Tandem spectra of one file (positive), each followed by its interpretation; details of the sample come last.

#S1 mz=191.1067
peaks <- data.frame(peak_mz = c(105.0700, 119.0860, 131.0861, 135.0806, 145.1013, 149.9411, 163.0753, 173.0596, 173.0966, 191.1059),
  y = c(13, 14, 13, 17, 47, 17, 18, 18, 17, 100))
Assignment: The ion is C12H15O2+. Estimated probability 0.99. Retention 0.1 min.
Peak formulas, by exact mass: 191.1059 = precursor | 173.0966 = C12H13O+ (H2O lost) | 163.0753 = C10H11O2+ (C2H4 lost) | 145.1013 = C11H13+ (CH2O2 lost) | 135.0806 = C9H11O+ (C3H4O lost) | 131.0861 = C10H11+ (C2H4O2 lost) | 119.0860 = C9H11+ (C3H4O2 lost) | 105.0700 = C8H9+ (C4H6O2 lost)
Structure candidates for C12H14O2 [M+H]+, most likely first: 0.31 CCC=Cc1oc(O)c2c1CCC=C2 | 0.69 something else

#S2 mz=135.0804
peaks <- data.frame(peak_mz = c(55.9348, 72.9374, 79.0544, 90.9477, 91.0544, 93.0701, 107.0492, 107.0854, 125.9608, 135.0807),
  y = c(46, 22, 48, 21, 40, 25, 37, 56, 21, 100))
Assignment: The ion is C9H11O+. Estimated probability 1.00. Retention 0.2 min.
Peak formulas, by exact mass: 135.0807 = precursor | 107.0854 = C8H11+ (CO lost) | 107.0492 = C7H7O+ (C2H4 lost) | 93.0701 = C7H9+ (C2H2O lost) | 91.0544 = C7H7+ (C2H4O lost) | 79.0544 = C6H7+ (C3H4O lost)

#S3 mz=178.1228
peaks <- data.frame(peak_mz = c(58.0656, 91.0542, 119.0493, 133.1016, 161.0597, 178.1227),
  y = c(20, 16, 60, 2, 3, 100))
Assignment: The ion is C11H16NO+. Estimated probability 1.00. Retention 0.3 min.
Peak formulas, by exact mass: 178.1227 = precursor | 133.1016 = C10H13+ (CH3NO lost) | 119.0493 = C8H7O+ (C3H9N lost) | 91.0542 = C7H7+ (C4H9NO lost) | 58.0656 = C3H8N+
Structure candidates for C11H16NO [M]+, most likely first: 0.18 (3-formylphenyl)methyl-trimethylazanium, C[N+](C)(C)Cc1cccc(C=O)c1 | 0.18 (2-formylphenyl)methyl-trimethylazanium, C[N+](C)(C)Cc1ccccc1C=O | 0.16 trimethyl(phenacyl)azanium, C[N+](C)(C)CC(=O)c1ccccc1 | 0.04 (4-formylphenyl)methyl-trimethylazanium, C[N+](C)(C)Cc1ccc(C=O)cc1 | 0.44 something else

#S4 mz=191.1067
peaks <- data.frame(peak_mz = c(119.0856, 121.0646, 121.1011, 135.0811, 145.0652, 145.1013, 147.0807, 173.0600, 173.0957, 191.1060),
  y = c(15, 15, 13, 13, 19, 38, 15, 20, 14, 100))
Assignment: The ion is C12H15O2+. Estimated probability 0.99. Retention 0.6 min.
Peak formulas, by exact mass: 191.1060 = precursor | 173.0957 = C12H13O+ (H2O lost) | 147.0807 = C10H11O+ (C2H4O lost) | 145.1013 = C11H13+ (CH2O2 lost) | 145.0652 = C10H9O+ (C2H6O lost) | 135.0811 = C9H11O+ (C3H4O lost) | 121.1011 = C9H13+ (C3H2O2 lost) | 121.0646 = C8H9O+ (C4H6O lost) | 119.0856 = C9H11+ (C3H4O2 lost)
Structure candidates for C12H14O2 [M+H]+, most likely first: 0.16 CCC=Cc1oc(O)c2c1CCC=C2 | 0.05 2,7-dimethyl-4a,5,8,8a-tetrahydronaphthalene-1,4-dione, CC1=CCC2C(=O)C=C(C)C(=O)C2C1 | 0.79 something else

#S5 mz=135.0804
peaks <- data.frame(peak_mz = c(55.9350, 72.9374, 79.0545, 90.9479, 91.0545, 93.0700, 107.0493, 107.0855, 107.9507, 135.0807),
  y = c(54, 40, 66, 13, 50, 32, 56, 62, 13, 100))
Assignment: The ion is C9H11O+. Estimated probability 1.00. Retention 0.7 min.
Peak formulas, by exact mass: 135.0807 = precursor | 107.0855 = C8H11+ (CO lost) | 107.0493 = C7H7O+ (C2H4 lost) | 93.0700 = C7H9+ (C2H2O lost) | 91.0545 = C7H7+ (C2H4O lost) | 79.0545 = C6H7+ (C3H4O lost)

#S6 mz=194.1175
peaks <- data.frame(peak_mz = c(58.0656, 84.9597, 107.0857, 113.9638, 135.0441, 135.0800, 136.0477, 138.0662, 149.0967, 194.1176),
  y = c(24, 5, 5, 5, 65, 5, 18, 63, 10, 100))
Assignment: Likely formula C11H15NO2 ([M+H]+, ion C11H16NO2+). Estimated probability 0.96. Retention 1.6 min.
Peak formulas, by exact mass: 194.1176 = precursor | 149.0967 = C10H13O+ (CH3NO lost) | 135.0800 = C9H11O+ (C2H5NO lost) | 135.0441 = C8H7O2+ (C3H9N lost) | 107.0857 = C8H11+ (C3H5NO2 lost) | 58.0656 = C3H8N+
Structure candidates for C11H15NO2 [M+H]+, most likely first: 0.16 2-amino-1-(4-methoxyphenyl)butan-1-one, CCC(N)C(=O)c1ccc(OC)cc1 | 0.06 1,3-Benzodioxolylbutanamine, CCC(N)Cc1ccc2c(c1)OCO2 | 0.04 5-(1-aminopropyl)-6,7-dihydro-5H-1-benzofuran-4-one, CCC(N)C1CCc2occc2C1=O | 0.74 something else

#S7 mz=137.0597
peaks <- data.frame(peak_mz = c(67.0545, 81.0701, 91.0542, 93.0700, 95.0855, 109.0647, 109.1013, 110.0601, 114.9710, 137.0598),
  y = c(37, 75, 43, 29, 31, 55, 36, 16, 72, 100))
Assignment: The ion is C8H9O2+. Estimated probability 0.99. Retention 1.8 min.
Peak formulas, by exact mass: 137.0598 = precursor | 109.0647 = C7H9O+ (CO lost) | 93.0700 = C7H9+ (CO2 lost) | 91.0542 = C7H7+ (CH2O2 lost) | 81.0701 = C6H9+ (C2O2 lost) | 67.0545 = C5H7+ (C3H2O2 lost)

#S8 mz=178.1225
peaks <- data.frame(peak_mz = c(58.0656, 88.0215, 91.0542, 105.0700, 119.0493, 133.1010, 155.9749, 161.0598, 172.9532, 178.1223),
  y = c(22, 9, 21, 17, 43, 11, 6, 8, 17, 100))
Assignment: The ion is C11H16NO+. Estimated probability 1.00. Retention 2.4 min.
Peak formulas, by exact mass: 178.1223 = precursor | 133.1010 = C10H13+ (CH3NO lost) | 119.0493 = C8H7O+ (C3H9N lost) | 105.0700 = C8H9+ (C3H7NO lost) | 91.0542 = C7H7+ (C4H9NO lost) | 58.0656 = C3H8N+
Structure candidates for C11H16NO [M]+, most likely first: 0.16 (2-formylphenyl)methyl-trimethylazanium, C[N+](C)(C)Cc1ccccc1C=O | 0.09 trimethyl(phenacyl)azanium, C[N+](C)(C)CC(=O)c1ccccc1 | 0.06 (3-formylphenyl)methyl-trimethylazanium, C[N+](C)(C)Cc1cccc(C=O)c1 | 0.69 something else

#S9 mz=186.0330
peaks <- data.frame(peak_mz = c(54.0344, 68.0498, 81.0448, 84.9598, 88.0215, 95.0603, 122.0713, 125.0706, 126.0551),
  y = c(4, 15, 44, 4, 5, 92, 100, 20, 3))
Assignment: The ion is C6H8N3O2S+. Estimated probability 1.00. Retention 2.4 min.
Peak formulas, by exact mass: 122.0713 = C6H8N3+ (O2S lost) | 95.0603 = C5H7N2+ (CHNO2S lost) | 88.0215 = C3H6NS+ (C3H2N2O2 lost) | 81.0448 = C4H5N2+ | 68.0498 = C4H6N+ | 54.0344 = C3H4N+

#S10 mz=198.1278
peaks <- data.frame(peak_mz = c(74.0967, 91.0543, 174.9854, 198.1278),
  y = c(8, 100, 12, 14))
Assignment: The ion is C14H16N+. Estimated probability 1.00. Retention 2.7 min.
Peak formulas, by exact mass: 198.1278 = precursor | 91.0543 = C7H7+

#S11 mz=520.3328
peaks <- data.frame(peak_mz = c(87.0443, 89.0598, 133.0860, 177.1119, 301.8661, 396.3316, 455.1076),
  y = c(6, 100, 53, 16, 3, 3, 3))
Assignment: Best structure, with high confidence: undecaethylene glycol, OCCOCCOCCOCCOCCOCCOCCOCCOCCOCCOCCO (C22H46O12, [M+NH4]+). Estimated probability 0.95. Retention 2.9 min.
Peak formulas, by exact mass: 177.1119 = C8H17O4+ (piece *CCOCCOCCOCCO) | 133.0860 = C6H13O3+ (piece *CCOCCOCCO) | 89.0598 = C4H9O2+ (piece *CCOCCO) | 87.0443 = C4H7O2+
Structure candidates for C22H46O12 [M+NH4]+, most likely first: 0.95 undecaethylene glycol, OCCOCCOCCOCCOCCOCCOCCOCCOCCOCCOCCO | 0.05 something else

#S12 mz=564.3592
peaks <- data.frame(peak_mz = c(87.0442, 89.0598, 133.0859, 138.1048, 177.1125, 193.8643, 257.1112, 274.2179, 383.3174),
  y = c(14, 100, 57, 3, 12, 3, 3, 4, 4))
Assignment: Best structure, with high confidence: dodecaethylene glycol, OCCOCCOCCOCCOCCOCCOCCOCCOCCOCCOCCOCCO (C24H50O13, [M+NH4]+). Estimated probability 0.96. Retention 3.0 min.
Peak formulas, by exact mass: 177.1125 = C8H17O4+ (piece *CCOCCOCCOCCO) | 133.0859 = C6H13O3+ (piece *CCOCCOCCO) | 89.0598 = C4H9O2+ (piece *CCOCCO) | 87.0442 = C4H7O2+
Structure candidates for C24H50O13 [M+NH4]+, most likely first: 0.96 dodecaethylene glycol, OCCOCCOCCOCCOCCOCCOCCOCCOCCOCCOCCOCCO | 0.04 something else

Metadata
MS platform: Q Exactive
Run type: standard
Material: standard mix
Title: SEED - Saliva Dataset
Accession: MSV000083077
